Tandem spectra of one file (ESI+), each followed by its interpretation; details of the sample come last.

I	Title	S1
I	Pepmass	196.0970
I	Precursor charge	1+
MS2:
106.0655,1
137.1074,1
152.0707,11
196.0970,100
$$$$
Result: Ion formula C10H14NO3+; adduct and structure open. tR 616 s. Energy setting: 30.
Assigned peaks: 106.0655 C7H8N+ loss of C3H6O3; 152.0707 C8H10NO2+ loss of C2H4O; 196.0970 C10H14NO3+ (precursor)

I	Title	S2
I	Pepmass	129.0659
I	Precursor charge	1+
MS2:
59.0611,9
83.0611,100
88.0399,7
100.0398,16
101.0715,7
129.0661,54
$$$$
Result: Ion C5H9N2O2+, likely [M+H]+ of C5H8N2O2; structure open. Likely class: Carboxylic acids and derivatives. tR 617 s. Energy setting: 30.
Assigned peaks: 59.0611 C2H7N2+ loss of C3H2O2; 83.0611 C4H7N2+ loss of CH2O2; 88.0399 C3H6NO2+ loss of C2H3N; 100.0398 C4H6NO2+ loss of CH3N; 101.0715 C4H9N2O+ loss of CO; 129.0661 C5H9N2O2+ (precursor)
Structure candidates for C5H8N2O2 [M+H]+, most likely first: 0.10 1,2,5,6-tetrahydropyrimidine-6-carboxylic acid, O=C(O)C1CC=NCN1; 0.08 1,2,3,6-tetrahydropyrazine-2-carboxylic acid, O=C(O)C1CN=CCN1; 0.82 other

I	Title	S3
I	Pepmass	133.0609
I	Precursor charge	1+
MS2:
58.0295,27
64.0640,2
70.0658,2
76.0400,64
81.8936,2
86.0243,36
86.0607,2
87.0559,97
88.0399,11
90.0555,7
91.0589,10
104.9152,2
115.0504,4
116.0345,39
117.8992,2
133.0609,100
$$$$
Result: Ion C4H9N2O3+, likely [M+H]+ of C4H8N2O3; structure open. Likely class: Carboxylic acids and derivatives. tR 623 s. Energy setting: 30.
Assigned peaks: 58.0295 C2H4NO+ loss of C2H5NO2; 76.0400 C2H6NO2+ loss of C2H3NO; 86.0243 C3H4NO2+ loss of CH5NO; 87.0559 C3H7N2O+ loss of CH2O2; 88.0399 C3H6NO2+ loss of CH3NO; 90.0555 C3H8NO2+ loss of HNCO; 115.0504 C4H7N2O2+ loss of H2O; 116.0345 C4H6NO3+ loss of NH3; 133.0609 C4H9N2O3+ (precursor)
Structure candidates for C4H8N2O3 [M+H]+, most likely first: 0.30 Glycyl-glycine, NCC(=O)NCC(=O)O; 0.12 2-(2-aminooxyethenylamino)acetic acid, NOC=CNCC(=O)O; 0.58 other

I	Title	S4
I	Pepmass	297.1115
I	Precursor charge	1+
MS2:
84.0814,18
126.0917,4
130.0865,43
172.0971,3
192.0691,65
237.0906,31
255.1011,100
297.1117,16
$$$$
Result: C10H21N2O6S+ fits the precursor and fragments; [M+H]+ of C10H20N2O6S. Structure not assigned. tR 630 s. Energy setting: 30.
Assigned peaks: 84.0814 C5H10N+; 130.0865 C6H12NO2+; 192.0691 C7H14NO3S+; 237.0906 C8H17N2O4S+ loss of C2H4O2; 255.1011 C8H19N2O5S+ loss of C2H2O; 297.1117 C10H21N2O6S+ (precursor)

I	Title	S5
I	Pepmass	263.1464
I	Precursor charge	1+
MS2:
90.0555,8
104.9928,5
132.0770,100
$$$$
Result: Ion formula C8H19N6O4+; adduct and structure open. Likely class: Carboxylic acids and derivatives. tR 631 s. Energy setting: 30.
Assigned peaks: 90.0555 C3H8NO2+; 132.0770 C4H10N3O2+

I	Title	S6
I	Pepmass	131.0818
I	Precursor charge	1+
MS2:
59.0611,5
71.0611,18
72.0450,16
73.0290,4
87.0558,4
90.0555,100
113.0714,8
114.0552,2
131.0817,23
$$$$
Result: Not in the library, but it fragments like 3-Guanidinopropionic acid (N=C(N)NCCC(=O)O) offset by -0.9952 = +CH -N. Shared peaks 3, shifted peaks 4. Ion C5H11N2O2+, neutral C5H10N2O2. The formula is firmer than the structure. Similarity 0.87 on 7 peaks. tR 631 s. Energy setting: 30.
Assigned peaks: 59.0611 C2H7N2+ loss of C3H4O2; 71.0611 C3H7N2+ loss of C2H4O2; 72.0450 C3H6NO+ loss of C2H5NO; 73.0290 C3H5O2+ loss of C2H6N2; 90.0555 C3H8NO2+ loss of C2H3N; 113.0714 C5H9N2O+ loss of H2O; 114.0552 C5H8NO2+ loss of NH3; 131.0817 C5H11N2O2+ (precursor)

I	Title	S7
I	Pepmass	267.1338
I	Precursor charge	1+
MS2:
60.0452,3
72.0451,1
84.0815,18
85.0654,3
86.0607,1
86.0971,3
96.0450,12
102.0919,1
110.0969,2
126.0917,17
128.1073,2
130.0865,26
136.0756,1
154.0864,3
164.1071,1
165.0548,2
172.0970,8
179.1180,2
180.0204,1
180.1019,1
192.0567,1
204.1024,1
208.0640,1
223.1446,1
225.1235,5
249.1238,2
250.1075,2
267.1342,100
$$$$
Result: Ion formula C13H19N2O4+; adduct and structure open. Likely class: Carboxylic acids and derivatives. tR 635 s. Energy setting: 30.
Assigned peaks: 60.0452 C2H6NO+; 72.0451 C3H6NO+; 84.0815 C5H10N+; 85.0654 C5H9O+; 86.0971 C5H12N+; 96.0450 C5H6NO+; 110.0969 C7H12N+; 126.0917 C7H12NO+; 128.1073 C7H14NO+; 130.0865 C6H12NO2+; 154.0864 C8H12NO2+; 165.0548 C9H9O3+; 172.0970 C8H14NO3+ loss of C5H5NO; 179.1180 C10H15N2O+ loss of C3H4O3; 180.1019 C10H14NO2+ loss of C3H5NO2; 204.1024 C12H14NO2+ loss of CH5NO2; 225.1235 C11H17N2O3+ loss of C2H2O; 249.1238 C13H17N2O3+ loss of H2O; 250.1075 C13H16NO4+ loss of NH3; 267.1342 C13H19N2O4+ (precursor)
Structure candidates for C13H18N2O4 [M+H]+, most likely first: 0.12 CC(=O)NC(CCCCn1ccc(=O)cc1)C(=O)O (in silico); 0.03 CC(=O)NC(CCCC[n+]1cccc(O)c1)C(=O)[O-] (in silico); 0.85 other

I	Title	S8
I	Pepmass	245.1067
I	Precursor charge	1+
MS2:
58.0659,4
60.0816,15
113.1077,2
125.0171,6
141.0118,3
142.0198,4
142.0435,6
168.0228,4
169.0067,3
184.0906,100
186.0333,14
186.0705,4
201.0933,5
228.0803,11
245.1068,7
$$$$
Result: Ion formula C9H17N4O2S+; adduct and structure open. tR 635 s. Energy setting: 30.
Assigned peaks: 58.0659 C3H8N+; 60.0816 C3H10N+; 125.0171 C5H5N2S+; 142.0435 C5H8N3S+; 184.0906 C8H14N3S+ loss of CH3NO2; 186.0333 C6H8N3O2S+ loss of C3H9N; 186.0705 C7H12N3OS+ loss of C2H5NO; 228.0803 C9H14N3O2S+ loss of NH3; 245.1068 C9H17N4O2S+ (precursor)

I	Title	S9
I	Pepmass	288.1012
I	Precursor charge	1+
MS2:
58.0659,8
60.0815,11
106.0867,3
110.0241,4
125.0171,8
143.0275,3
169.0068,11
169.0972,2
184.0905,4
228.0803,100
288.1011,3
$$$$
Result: Best ion formula, uncertain: C11H18N3O4S+. tR 637 s. Energy setting: 30.
Assigned peaks: 58.0659 C3H8N+; 60.0815 C3H10N+; 110.0241 C5H4NO2+; 125.0171 C5H5N2S+; 169.0068 C6H5N2O2S+; 228.0803 C9H14N3O2S+ loss of C2H4O2; 288.1011 C11H18N3O4S+ (precursor)

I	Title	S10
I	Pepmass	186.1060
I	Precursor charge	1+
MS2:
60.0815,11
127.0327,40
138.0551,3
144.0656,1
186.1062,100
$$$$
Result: Ion formula C8H16N3S+; adduct and structure open. Possibly formed in the source. tR 638 s. Energy setting: 30.
Assigned peaks: 60.0815 C3H10N+; 127.0327 C5H7N2S+ loss of C3H9N; 186.1062 C8H16N3S+ (precursor)

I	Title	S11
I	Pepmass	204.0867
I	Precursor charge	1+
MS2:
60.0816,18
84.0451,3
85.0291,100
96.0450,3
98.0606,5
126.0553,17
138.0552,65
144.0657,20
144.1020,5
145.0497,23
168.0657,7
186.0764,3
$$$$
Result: Ion formula C8H14NO5+; adduct and structure open. Likely class: Organooxygen compounds. Possibly formed in the source. tR 639 s. Energy setting: 30.
Assigned peaks: 60.0816 C3H10N+; 85.0291 C4H5O2+; 98.0606 C5H8NO+; 126.0553 C6H8NO2+ loss of C2H6O3; 138.0552 C7H8NO2+ loss of CH6O3; 144.0657 C6H10NO3+ loss of C2H4O2; 145.0497 C6H9O4+ loss of C2H5NO; 168.0657 C8H10NO3+ loss of 2 H2O

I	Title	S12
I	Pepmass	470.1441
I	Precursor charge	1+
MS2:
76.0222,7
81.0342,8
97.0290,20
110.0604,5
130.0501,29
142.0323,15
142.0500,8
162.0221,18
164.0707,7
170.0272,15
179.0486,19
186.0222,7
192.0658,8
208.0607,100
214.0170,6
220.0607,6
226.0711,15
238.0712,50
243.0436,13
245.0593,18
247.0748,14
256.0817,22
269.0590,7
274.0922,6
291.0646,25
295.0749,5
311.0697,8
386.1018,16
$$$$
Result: Ion C16H28N3O11S+, likely [M+H]+ of C16H27N3O11S; structure open. Likely class: Carboxylic acids and derivatives. tR 642 s. Energy setting: 30.
Assigned peaks: 76.0222 C2H6NS+; 81.0342 C5H5O+; 97.0290 C5H5O2+; 110.0604 C6H8NO+; 130.0501 C5H8NO3+; 142.0323 C6H8NOS+; 142.0500 C6H8NO3+; 162.0221 C5H8NO3S+; 164.0707 C9H10NO2+; 170.0272 C7H8NO2S+; 179.0486 C5H11N2O3S+; 186.0222 C7H8NO3S+; 192.0658 C10H10NO3+; 208.0607 C10H10NO4+; 214.0170 C8H8NO4S+; 220.0607 C11H10NO4+; 226.0711 C10H12NO5+; 238.0712 C11H12NO5+; 243.0436 C9H11N2O4S+; 245.0593 C9H13N2O4S+; 247.0748 C9H15N2O4S+; 256.0817 C11H14NO6+; 274.0922 C11H16NO7+; 291.0646 C10H15N2O6S+; 295.0749 C13H15N2O4S+; 311.0697 C13H15N2O5S+; 386.1018 C15H20N3O7S+ loss of CH8O4
Structure candidates for C16H27N3O11S [M+H]+, most likely first: 0.07 O=C(O)CNC(=O)C(CS)NC(=O)CCC(NCC(=O)C(O)C(O)C(O)CO)C(=O)O (in silico); 0.06 O=CC(NC(CCC(=O)NC(CS)C(=O)NCC(=O)O)C(=O)O)C(O)C(O)C(O)CO (in silico); 0.87 other

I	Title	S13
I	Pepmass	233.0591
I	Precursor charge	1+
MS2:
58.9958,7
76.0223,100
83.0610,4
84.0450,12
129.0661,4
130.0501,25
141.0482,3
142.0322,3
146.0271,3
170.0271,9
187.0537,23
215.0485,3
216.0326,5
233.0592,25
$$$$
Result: Ion formula C8H13N2O4S+; adduct and structure open. Likely class: Carboxylic acids and derivatives. tR 642 s. Energy setting: 30.
Assigned peaks: 58.9958 C2H3S+; 76.0223 C2H6NS+; 83.0610 C4H7N2+; 84.0450 C4H6NO+; 129.0661 C5H9N2O2+; 130.0501 C5H8NO3+; 170.0271 C7H8NO2S+ loss of CH5NO2; 187.0537 C7H11N2O2S+ loss of CH2O2; 216.0326 C8H10NO4S+ loss of NH3; 233.0592 C8H13N2O4S+ (precursor)

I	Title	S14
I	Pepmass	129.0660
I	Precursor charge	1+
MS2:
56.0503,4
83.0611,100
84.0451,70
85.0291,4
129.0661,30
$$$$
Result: Ion formula C5H9N2O2+; adduct and structure open. Likely class: Carboxylic acids and derivatives. tR 644 s. Energy setting: 30.
Assigned peaks: 83.0611 C4H7N2+ loss of CH2O2; 84.0451 C4H6NO+ loss of CH3NO; 85.0291 C4H5O2+ loss of CH4N2; 129.0661 C5H9N2O2+ (precursor)
Structure candidates, most likely first: 0.30 Glutamine, NC(=O)CCC(N)C(=O)O as [M+H-H2O]+; 0.17 2-Amino-4-cyanobutanoic acid, N#CCCC(N)C(=O)O as [M+H]+; 0.06 5-amino-3,4-dihydro-2H-pyrrole-2-carboxylic acid, NC1=NC(C(=O)O)CC1 as [M+H]+; 0.47 other

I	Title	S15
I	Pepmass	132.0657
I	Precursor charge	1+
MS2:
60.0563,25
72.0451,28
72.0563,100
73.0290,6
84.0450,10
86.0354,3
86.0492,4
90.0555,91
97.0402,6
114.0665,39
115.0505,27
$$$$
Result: Ion C5H10NO3+, likely [M+H]+ of C5H9NO3; structure open. Likely class: Carboxylic acids and derivatives. tR 646 s. Energy setting: 30.
Assigned peaks: 72.0451 C3H6NO+ loss of C2H4O2; 73.0290 C3H5O2+ loss of C2H5NO; 84.0450 C4H6NO+ loss of CH4O2; 90.0555 C3H8NO2+ loss of C2H2O
Structure candidates for C5H9NO3 [M+H]+, most likely first: 0.40 N-acetylalanine, CC(=O)NC(C)C(=O)O; 0.16 N-Acetyl-beta-alanine, CC(=O)NCCC(=O)O; 0.44 other

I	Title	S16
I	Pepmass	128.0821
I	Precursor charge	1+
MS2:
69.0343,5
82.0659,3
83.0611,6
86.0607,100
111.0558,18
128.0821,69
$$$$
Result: Ion formula C5H10N3O+; adduct and structure open. tR 649 s. Energy setting: 30.
Assigned peaks: 69.0343 C4H5O+ loss of CH5N3; 83.0611 C4H7N2+ loss of CH3NO; 86.0607 C4H8NO+ loss of CH2N2; 111.0558 C5H7N2O+ loss of NH3; 128.0821 C5H10N3O+ (precursor)
Structure candidates, most likely first: 0.07 4-guanidinobutanoic acid, NC(N)=NCCCC(=O)O as [M+H-H2O]+; 0.04 NC1=NCCCC(=O)N1 as [M+H]+ (in silico); 0.89 other

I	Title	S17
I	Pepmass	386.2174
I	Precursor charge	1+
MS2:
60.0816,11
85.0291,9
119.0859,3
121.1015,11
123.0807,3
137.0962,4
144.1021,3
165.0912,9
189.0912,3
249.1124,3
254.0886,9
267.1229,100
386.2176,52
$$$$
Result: The ion is best explained as C19H32NO7+. tR 650 s. Energy setting: 30.
Assigned peaks: 85.0291 C4H5O2+; 121.1015 C9H13+; 165.0912 C10H13O2+; 267.1229 C14H19O5+; 386.2176 C19H32NO7+ (precursor)

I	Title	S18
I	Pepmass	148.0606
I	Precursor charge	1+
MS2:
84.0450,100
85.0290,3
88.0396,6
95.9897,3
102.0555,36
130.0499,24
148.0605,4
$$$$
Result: Ion formula C5H10NO4+; adduct and structure open. Likely class: Carboxylic acids and derivatives. tR 653 s. Energy setting: 30.
Assigned peaks: 84.0450 C4H6NO+ loss of CH2O2 + H2O; 88.0396 C3H6NO2+ loss of C2H4O2; 102.0555 C4H8NO2+ loss of CH2O2; 130.0499 C5H8NO3+ loss of H2O; 148.0605 C5H10NO4+ (precursor)

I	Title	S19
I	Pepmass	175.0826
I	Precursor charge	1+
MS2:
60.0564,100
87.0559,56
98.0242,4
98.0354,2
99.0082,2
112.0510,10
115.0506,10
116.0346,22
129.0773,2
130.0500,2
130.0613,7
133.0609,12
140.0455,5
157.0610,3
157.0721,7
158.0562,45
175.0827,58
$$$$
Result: Ion C5H11N4O3+, likely [M+H]+ of C5H10N4O3; structure open. Likely class: Carboxylic acids and derivatives. tR 655 s. Energy setting: 30.
Assigned peaks: 87.0559 C3H7N2O+ loss of C2H4N2O2; 98.0242 C4H4NO2+ loss of CH7N3O; 112.0510 C4H6N3O+ loss of CH5NO2; 115.0506 C4H7N2O2+ loss of CH4N2O; 116.0346 C4H6NO3+ loss of CH5N3; 130.0613 C4H8N3O2+ loss of CH3NO; 133.0609 C4H9N2O3+ loss of CH2N2; 140.0455 C5H6N3O2+ loss of H2O + NH3; 157.0721 C5H9N4O2+ loss of H2O; 158.0562 C5H8N3O3+ loss of NH3; 175.0827 C5H11N4O3+ (precursor)
Structure candidates for C5H10N4O3 [M+H]+, most likely first: 0.14 N=C(N)NC(CC(N)=O)C(=O)O (in silico); 0.08 N=C(N)NC(=O)CC(N)C(=O)O (in silico); 0.78 other

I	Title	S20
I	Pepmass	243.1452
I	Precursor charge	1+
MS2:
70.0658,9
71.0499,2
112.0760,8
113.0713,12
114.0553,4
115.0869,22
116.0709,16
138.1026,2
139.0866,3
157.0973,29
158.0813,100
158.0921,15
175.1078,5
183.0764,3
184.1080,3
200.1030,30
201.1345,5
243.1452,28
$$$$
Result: Ion C10H19N4O3+, likely [M+H]+ of C10H18N4O3; structure open. Likely class: Carboxylic acids and derivatives. tR 660 s. Energy setting: 30.
Assigned peaks: 70.0658 C4H8N+; 112.0760 C6H10NO+; 113.0713 C5H9N2O+; 114.0553 C5H8NO2+; 115.0869 C5H11N2O+; 116.0709 C5H10NO2+; 157.0973 C7H13N2O2+ loss of C3H6N2O; 158.0813 C7H12NO3+ loss of C3H7N3; 158.0921 C6H12N3O2+ loss of C4H7NO; 175.1078 C7H15N2O3+ loss of C3H4N2; 200.1030 C8H14N3O3+ loss of C2H5N; 201.1345 C8H17N4O2+ loss of C2H2O; 243.1452 C10H19N4O3+ (precursor)

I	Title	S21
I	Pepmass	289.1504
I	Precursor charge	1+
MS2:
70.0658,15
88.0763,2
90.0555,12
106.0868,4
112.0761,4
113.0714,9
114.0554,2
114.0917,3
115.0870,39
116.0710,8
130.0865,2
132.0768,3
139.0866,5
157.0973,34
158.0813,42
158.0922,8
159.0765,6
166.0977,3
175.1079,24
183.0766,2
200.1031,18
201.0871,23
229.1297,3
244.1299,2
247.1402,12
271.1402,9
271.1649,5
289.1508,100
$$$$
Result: Ion C11H21N4O5+, likely [M+H]+ of C11H20N4O5; structure open. Likely class: Carboxylic acids and derivatives. tR 661 s. Energy setting: 30.
Assigned peaks: 70.0658 C4H8N+; 88.0763 C4H10NO+; 90.0555 C3H8NO2+; 106.0868 C4H12NO2+; 112.0761 C6H10NO+; 113.0714 C5H9N2O+; 114.0554 C5H8NO2+; 114.0917 C6H12NO+; 115.0870 C5H11N2O+; 116.0710 C5H10NO2+; 130.0865 C6H12NO2+; 132.0768 C4H10N3O2+; 139.0866 C7H11N2O+; 157.0973 C7H13N2O2+; 158.0813 C7H12NO3+; 158.0922 C6H12N3O2+; 159.0765 C6H11N2O3+; 166.0977 C8H12N3O+; 175.1079 C7H15N2O3+; 183.0766 C8H11N2O3+; 200.1031 C8H14N3O3+ loss of C3H7NO2; 201.0871 C8H13N2O4+ loss of C3H8N2O; 229.1297 C9H17N4O3+ loss of C2H4O2; 244.1299 C10H18N3O4+ loss of CH3NO; 247.1402 C9H19N4O4+ loss of C2H2O; 271.1402 C11H19N4O4+ loss of H2O; 289.1508 C11H21N4O5+ (precursor)

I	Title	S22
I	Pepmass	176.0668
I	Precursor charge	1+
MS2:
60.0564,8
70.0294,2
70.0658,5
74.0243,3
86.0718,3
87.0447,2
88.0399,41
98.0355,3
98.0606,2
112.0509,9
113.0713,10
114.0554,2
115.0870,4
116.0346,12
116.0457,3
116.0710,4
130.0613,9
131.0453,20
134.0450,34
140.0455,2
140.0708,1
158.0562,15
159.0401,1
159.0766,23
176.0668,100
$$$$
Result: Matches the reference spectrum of Guanidinosuccinate. Formula C5H9N3O4, ion [M+H]+, structure N=C(N)NC(CC(=O)O)C(=O)O. Belongs to Carboxylic acids and derivatives. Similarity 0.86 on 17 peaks. tR 664 s. Energy setting: 30.
Assigned peaks: 70.0294 C3H4NO+; 74.0243 C2H4NO2+; 86.0718 C3H8N3+ loss of C2H2O4; 88.0399 C3H6NO2+ loss of C2H4N2O2; 98.0355 C3H4N3O+ loss of C2H6O3; 112.0509 C4H6N3O+ loss of CH2O2 + H2O; 116.0346 C4H6NO3+ loss of CH4N2O; 116.0457 C3H6N3O2+ loss of C2H4O2; 130.0613 C4H8N3O2+ loss of CH2O2; 131.0453 C4H7N2O3+ loss of CH3NO; 134.0450 C4H8NO4+ loss of CH2N2; 140.0455 C5H6N3O2+ loss of 2 H2O; 158.0562 C5H8N3O3+ loss of H2O; 159.0401 C5H7N2O4+ loss of NH3; 176.0668 C5H10N3O4+ (precursor)

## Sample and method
Species: Mus musculus
Instrument: Thermo Q Exactive HF-X Orbitrap
Extract: acetonitrile/methanol/water 4/4/2
Method: HILIC positive mode
Genotype: wild type
Treatment: fed (control)
Material: Liver
This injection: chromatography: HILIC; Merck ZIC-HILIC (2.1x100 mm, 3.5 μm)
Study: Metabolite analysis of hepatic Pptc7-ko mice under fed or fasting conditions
